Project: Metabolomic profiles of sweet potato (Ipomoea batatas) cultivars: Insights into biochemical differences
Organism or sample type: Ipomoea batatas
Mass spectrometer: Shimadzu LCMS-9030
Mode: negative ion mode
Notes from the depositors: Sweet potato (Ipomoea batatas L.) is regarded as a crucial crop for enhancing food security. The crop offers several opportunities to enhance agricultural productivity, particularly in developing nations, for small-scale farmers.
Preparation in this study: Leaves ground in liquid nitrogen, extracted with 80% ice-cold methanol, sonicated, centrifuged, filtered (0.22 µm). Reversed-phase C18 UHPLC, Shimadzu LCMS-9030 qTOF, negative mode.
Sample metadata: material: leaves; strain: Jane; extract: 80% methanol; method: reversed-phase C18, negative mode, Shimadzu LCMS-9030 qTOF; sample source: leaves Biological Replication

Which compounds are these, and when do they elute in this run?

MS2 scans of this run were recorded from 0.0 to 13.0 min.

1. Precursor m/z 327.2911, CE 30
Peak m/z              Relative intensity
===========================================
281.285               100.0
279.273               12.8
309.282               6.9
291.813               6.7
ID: Composition C20H39O3-; not identified further. Confidence 1.00. RT 8.44 min.
Fragment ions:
- m/z 281.285 C19H37O- (CH2O2 lost)

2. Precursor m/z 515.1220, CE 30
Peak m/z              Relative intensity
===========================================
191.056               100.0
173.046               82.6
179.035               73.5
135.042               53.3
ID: Isochlorogenic acid A, O=C(C=Cc1ccc(O)c(O)c1)OC1CC(O)(C(=O)O)CC(OC(=O)C=Cc2ccc(O)c(O)c2)C1O or a close isomer (C25H24O12, [M-H]-). Class: Organooxygen compounds. Confidence 0.94. RT 10.07 min.
Fragment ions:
- m/z 191.056 C7H11O6-
- m/z 179.035 C9H7O4-
- m/z 173.046 C7H9O5-
Ranked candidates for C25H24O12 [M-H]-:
- 3,4-di-O-caffeoylquinic acid, O=C(C=Cc1ccc(O)c(O)c1)OC1CC(O)(C(=O)O)CC(O)C1OC(=O)C=Cc1ccc(O)c(O)c1 0.30
- Isochlorogenic acid A, O=C(C=Cc1ccc(O)c(O)c1)OC1CC(O)(C(=O)O)CC(OC(=O)C=Cc2ccc(O)c(O)c2)C1O 0.05
- not listed 0.65

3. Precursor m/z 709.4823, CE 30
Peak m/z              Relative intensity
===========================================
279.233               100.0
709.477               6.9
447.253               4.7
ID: C40H70O8P-; most likely C40H71O8P as [M-H]-. No structure assigned. Class: Glycerophospholipids. Confidence 0.91. RT 10.92 min.
Fragment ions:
- m/z 709.477 C40H70O8P- precursor
- m/z 447.253 C22H40O7P-
- m/z 279.233 C18H31O2-
Ranked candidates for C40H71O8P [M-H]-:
- CCCCCC=CCC=CCCCCCCCC(=O)OCC(COP(=O)(O)OC)OC(=O)CCCCCCCC=CCC=CCCCCC 0.30
- CCCCC=CCC=CCCCCCCCC(=O)OCC(COP(=O)(O)OCC)OC(=O)CCCCCCCC=CCC=CCCCCC 0.23
- CCCC=CCC=CCCCCCCCC(=O)OCC(COP(=O)(O)OCCC)OC(=O)CCCCCCCC=CCC=CCCCCC 0.05
- not listed 0.42

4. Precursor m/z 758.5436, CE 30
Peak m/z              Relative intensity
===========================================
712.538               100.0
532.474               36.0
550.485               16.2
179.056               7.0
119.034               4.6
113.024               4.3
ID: Composition C41H76NO11-; not identified further. Class: Sphingolipids. Confidence 1.00. RT 10.42 min.
Fragment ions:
- m/z 712.538 C40H74NO9- (CH2O2 lost)
- m/z 550.485 C34H64NO4-
- m/z 532.474 C34H62NO3-
- m/z 179.056 C6H11O6-
- m/z 119.034 C4H7O4-
- m/z 113.024 C5H5O3-

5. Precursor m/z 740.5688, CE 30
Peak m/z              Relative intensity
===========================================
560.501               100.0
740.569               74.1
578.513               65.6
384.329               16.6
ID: Lipid HexCer 36:2;O3 (C42H79NO9, [M-H]-); chains and positions are not fixed. Confidence 0.95. RT 8.44 min.
Fragment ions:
- m/z 740.569 C42H78NO9- precursor
- m/z 578.513 C36H68NO4- (C6H10O5 lost)

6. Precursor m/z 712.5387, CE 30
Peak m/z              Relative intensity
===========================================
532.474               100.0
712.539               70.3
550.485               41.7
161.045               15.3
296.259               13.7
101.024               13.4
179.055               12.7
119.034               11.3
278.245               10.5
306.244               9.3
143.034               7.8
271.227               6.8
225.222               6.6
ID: Composition C40H74NO9-; not identified further. Class: Sphingolipids. Confidence 0.99. RT 10.44 min.
Fragment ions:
- m/z 712.539 C40H74NO9- precursor
- m/z 550.485 C34H64NO4- (C6H10O5 lost)
- m/z 532.474 C34H62NO3- (C6H12O6 lost)
- m/z 306.244 C19H32NO2-
- m/z 296.259 C18H34NO2-
- m/z 271.227 C16H31O3-
- m/z 225.222 C15H29O-
- m/z 179.055 C6H11O6-
- m/z 161.045 C6H9O5-
- m/z 143.034 C6H7O4-
- m/z 119.034 C4H7O4-
- m/z 101.024 C4H5O3-

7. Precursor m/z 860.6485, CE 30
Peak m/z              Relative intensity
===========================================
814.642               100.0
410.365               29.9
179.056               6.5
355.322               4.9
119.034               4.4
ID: Composition C47H90NO12-; not identified further. Class: Sphingolipids. Confidence 0.99. RT 10.27 min.
Fragment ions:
- m/z 814.642 C46H88NO10- (CH2O2 lost)
- m/z 355.322 C22H43O3-
- m/z 179.056 C6H11O6-
- m/z 119.034 C4H7O4-

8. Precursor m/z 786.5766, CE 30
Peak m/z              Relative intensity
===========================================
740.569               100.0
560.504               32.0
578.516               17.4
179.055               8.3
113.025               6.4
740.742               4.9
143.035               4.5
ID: Composition C43H80NO11-; not identified further. Class: Sphingolipids. Confidence 1.00. RT 8.55 min.
Fragment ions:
- m/z 740.569 C42H78NO9- (CH2O2 lost)
- m/z 578.516 C36H68NO4-
- m/z 560.504 C36H66NO3-
- m/z 179.055 C6H11O6-
- m/z 143.035 C6H7O4-
- m/z 113.025 C5H5O3-
